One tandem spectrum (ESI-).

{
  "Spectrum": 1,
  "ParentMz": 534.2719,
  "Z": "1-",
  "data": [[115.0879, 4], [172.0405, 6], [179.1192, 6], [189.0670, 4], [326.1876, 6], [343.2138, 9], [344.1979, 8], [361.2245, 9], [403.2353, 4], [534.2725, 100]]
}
C29H36N5O5-; most likely C29H37N5O5 as [M-H]-. No structure assigned.
Assigned peaks: 534.2725: precursor; 403.2353: C21H31N4O4-; 361.2245: C19H29N4O3-; 344.1979: C19H26N3O3-; 343.2138: C19H27N4O2-; 326.1876: C19H24N3O2-; 189.0670: C10H9N2O2-; 179.1192: C10H15N2O-; 172.0405: C10H6NO2-; 115.0879: C5H11N2O-
